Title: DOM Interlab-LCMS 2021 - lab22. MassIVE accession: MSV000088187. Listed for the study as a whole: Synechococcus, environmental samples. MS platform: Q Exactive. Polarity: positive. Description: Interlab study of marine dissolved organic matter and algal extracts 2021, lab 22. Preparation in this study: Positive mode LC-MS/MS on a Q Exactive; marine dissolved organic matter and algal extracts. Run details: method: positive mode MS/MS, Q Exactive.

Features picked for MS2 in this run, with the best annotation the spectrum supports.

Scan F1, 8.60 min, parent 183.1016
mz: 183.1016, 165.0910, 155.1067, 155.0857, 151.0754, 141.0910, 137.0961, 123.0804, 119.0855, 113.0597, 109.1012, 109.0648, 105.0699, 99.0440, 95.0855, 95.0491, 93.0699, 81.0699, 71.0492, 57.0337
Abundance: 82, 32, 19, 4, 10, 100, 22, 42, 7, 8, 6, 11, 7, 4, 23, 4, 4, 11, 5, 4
assignment: C10H15O3+ precursor, C10H13O2+ (loss of H2O), C9H15O2+ (loss of CO), -, C9H11O2+ (loss of CH4O), C8H13O2+ (loss of C2H2O), C9H13O+ (loss of CH2O2), C8H11O+ (loss of C2H4O2), C9H11+ (loss of CH2O2 + H2O), C6H9O2+ (loss of C4H6O), C8H13+ (loss of C2H2O3), C7H9O+ (loss of C3H6O2), C8H9+ (loss of C2H6O3), -, C7H11+ (loss of C3H4O3), C6H7O+ (loss of C4H8O2), -, C6H9+, C4H7O+, -
Composition C10H15O3+; not identified further.

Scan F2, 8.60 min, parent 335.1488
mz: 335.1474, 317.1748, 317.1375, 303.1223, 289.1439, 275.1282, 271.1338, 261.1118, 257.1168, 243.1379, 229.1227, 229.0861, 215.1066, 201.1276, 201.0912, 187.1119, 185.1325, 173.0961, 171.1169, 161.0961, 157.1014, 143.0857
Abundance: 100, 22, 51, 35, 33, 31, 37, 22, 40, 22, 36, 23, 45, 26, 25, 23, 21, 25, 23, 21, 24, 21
assignment: C18H23O6+ precursor, -, C18H21O5+ (loss of H2O), C17H19O5+ (loss of CH4O), C17H21O4+ (loss of CH2O2), C16H19O4+ (loss of C2H4O2), C17H19O3+ (loss of CH2O2 + H2O), C15H17O4+ (loss of C3H6O2), C16H17O3+ (loss of C2H6O3), C16H19O2+ (loss of C2H4O4), C15H17O2+, C14H13O3+, C14H15O2+, C14H17O+, C13H13O2+, C13H15O+, C14H17+, C12H13O+, C13H15+, C11H13O+, C12H13+, C11H11+
Composition C18H23O6+; not identified further.

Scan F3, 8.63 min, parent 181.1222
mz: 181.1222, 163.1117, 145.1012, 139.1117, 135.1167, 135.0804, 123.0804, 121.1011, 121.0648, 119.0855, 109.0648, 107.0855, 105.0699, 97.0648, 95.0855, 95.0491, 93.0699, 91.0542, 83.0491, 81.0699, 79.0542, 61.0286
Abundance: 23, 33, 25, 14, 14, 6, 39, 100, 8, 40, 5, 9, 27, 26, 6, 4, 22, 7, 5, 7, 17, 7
assignment: C11H17O2+ precursor, C11H15O+ (loss of H2O), C11H13+ (loss of 2 H2O), C9H15O+ (loss of C2H2O), C10H15+ (loss of CH2O2), C9H11O+ (loss of C2H6O), C8H11O+ (loss of C3H6O), C9H13+ (loss of C2H4O2), C8H9O+ (loss of C3H8O), C9H11+ (loss of C2H6O2), C7H9O+ (loss of C4H8O), C8H11+ (loss of C3H6O2), C8H9+ (loss of C3H8O2), C6H9O+ (loss of C5H8O), C7H11+ (loss of C4H6O2), C6H7O+ (loss of C5H10O), C7H9+ (loss of C4H8O2), C7H7+ (loss of C4H10O2), C5H7O+ (loss of C6H10O), C6H9+, C6H7+, C2H5O2+
Composition C11H17O2+; not identified further.

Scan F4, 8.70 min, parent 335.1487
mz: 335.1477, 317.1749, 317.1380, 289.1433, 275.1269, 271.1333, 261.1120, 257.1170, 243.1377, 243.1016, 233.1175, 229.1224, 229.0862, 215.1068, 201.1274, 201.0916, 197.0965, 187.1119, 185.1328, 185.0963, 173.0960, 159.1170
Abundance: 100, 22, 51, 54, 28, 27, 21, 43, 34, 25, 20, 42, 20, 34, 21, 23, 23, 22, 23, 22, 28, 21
assignment: C18H23O6+ precursor, -, C18H21O5+ (loss of H2O), C17H21O4+ (loss of CH2O2), C16H19O4+ (loss of C2H4O2), C17H19O3+ (loss of CH2O2 + H2O), C15H17O4+ (loss of C3H6O2), C16H17O3+ (loss of C2H6O3), C16H19O2+ (loss of C2H4O4), C15H15O3+ (loss of C3H8O3), C14H17O3+, C15H17O2+, C14H13O3+, C14H15O2+, C14H17O+, C13H13O2+, C14H13O+, C13H15O+, C14H17+, C13H13O+, C12H13O+, C12H15+
Composition C18H23O6+; not identified further.

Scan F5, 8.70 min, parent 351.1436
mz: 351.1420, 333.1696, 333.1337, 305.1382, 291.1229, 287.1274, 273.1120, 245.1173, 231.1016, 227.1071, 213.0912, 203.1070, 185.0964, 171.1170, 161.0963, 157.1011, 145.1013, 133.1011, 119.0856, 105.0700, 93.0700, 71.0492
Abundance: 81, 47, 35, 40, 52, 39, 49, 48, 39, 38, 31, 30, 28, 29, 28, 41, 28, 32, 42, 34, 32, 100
assignment: C18H23O7+ precursor, -, C18H21O6+ (loss of H2O), C17H21O5+ (loss of CH2O2), C16H19O5+ (loss of C2H4O2), C17H19O4+ (loss of CH2O2 + H2O), C16H17O4+ (loss of C2H6O3), C15H17O3+, C14H15O3+, C15H15O2+, C14H13O2+, C13H15O2+, C13H13O+, C13H15+, C11H13O+, C12H13+, C11H13+, C10H13+, C9H11+, C8H9+, C7H9+, C4H7O+
Likely formula C18H22O7 ([M+H]+, ion C18H23O7+).

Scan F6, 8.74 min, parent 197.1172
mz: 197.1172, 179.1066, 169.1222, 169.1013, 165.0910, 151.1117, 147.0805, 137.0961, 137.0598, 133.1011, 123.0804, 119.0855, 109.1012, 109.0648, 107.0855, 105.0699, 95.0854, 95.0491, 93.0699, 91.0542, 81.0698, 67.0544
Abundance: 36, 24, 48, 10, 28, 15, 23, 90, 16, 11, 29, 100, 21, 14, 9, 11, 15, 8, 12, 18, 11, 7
assignment: C11H17O3+ precursor, C11H15O2+ (loss of H2O), -, -, C10H13O2+ (loss of CH4O), C10H15O+ (loss of CH2O2), C10H11O+ (loss of CH6O2), C9H13O+ (loss of C2H4O2), C8H9O2+ (loss of C3H8O), C10H13+ (loss of CH2O2 + H2O), C8H11O+ (loss of C3H6O2), C9H11+ (loss of C2H6O3), C8H13+ (loss of C3H4O3), C7H9O+ (loss of C4H8O2), C8H11+ (loss of C3H6O3), C8H9+ (loss of C3H8O3), C7H11+, C6H7O+, C7H9+, C7H7+, C6H9+, C5H7+
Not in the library, but it fragments like Methyl jasmonate (CCC=CCC1C(=O)CCC1CC(=O)OC) offset by -28.0313 = -C2H4. 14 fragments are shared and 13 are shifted. Likely C11H16O3, observed as [M+H]+. The link is tentative.

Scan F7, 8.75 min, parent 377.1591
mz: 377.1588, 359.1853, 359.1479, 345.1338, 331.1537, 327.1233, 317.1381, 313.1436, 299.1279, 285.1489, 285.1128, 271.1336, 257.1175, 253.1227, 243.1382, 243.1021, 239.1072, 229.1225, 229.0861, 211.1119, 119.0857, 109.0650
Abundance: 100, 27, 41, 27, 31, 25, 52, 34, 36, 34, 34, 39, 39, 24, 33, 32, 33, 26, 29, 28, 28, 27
assignment: C20H25O7+ precursor, -, C20H23O6+ (loss of H2O), C19H21O6+ (loss of CH4O), C19H23O5+ (loss of CH2O2), C19H19O5+ (loss of CH6O2), C18H21O5+ (loss of C2H4O2), C19H21O4+ (loss of CH2O2 + H2O), C18H19O4+ (loss of C2H6O3), C18H21O3+ (loss of C2H4O4), C17H17O4+ (loss of C3H8O3), C17H19O3+, C16H17O3+, C17H17O2+, C16H19O2+, C15H15O3+, C16H15O2+, C15H17O2+, C14H13O3+, C15H15O+, C9H11+, C7H9O+
Composition C20H25O7+; not identified further.

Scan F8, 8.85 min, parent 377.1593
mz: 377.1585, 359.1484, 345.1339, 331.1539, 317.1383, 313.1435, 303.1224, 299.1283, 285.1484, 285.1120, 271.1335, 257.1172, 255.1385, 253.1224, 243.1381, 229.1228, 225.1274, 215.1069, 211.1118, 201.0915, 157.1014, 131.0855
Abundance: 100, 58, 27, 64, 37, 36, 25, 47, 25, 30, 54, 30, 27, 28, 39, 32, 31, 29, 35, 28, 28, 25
assignment: C20H25O7+ precursor, C20H23O6+ (loss of H2O), C19H21O6+ (loss of CH4O), C19H23O5+ (loss of CH2O2), C18H21O5+ (loss of C2H4O2), C19H21O4+ (loss of CH2O2 + H2O), C17H19O5+ (loss of C3H6O2), C18H19O4+ (loss of C2H6O3), C18H21O3+ (loss of C2H4O4), C17H17O4+ (loss of C3H8O3), C17H19O3+, C16H17O3+, C17H19O2+, C17H17O2+, C16H19O2+, C15H17O2+, C16H17O+, C14H15O2+, C15H15O+, C13H13O2+, C12H13+, C10H11+
Composition C20H25O7+; not identified further.
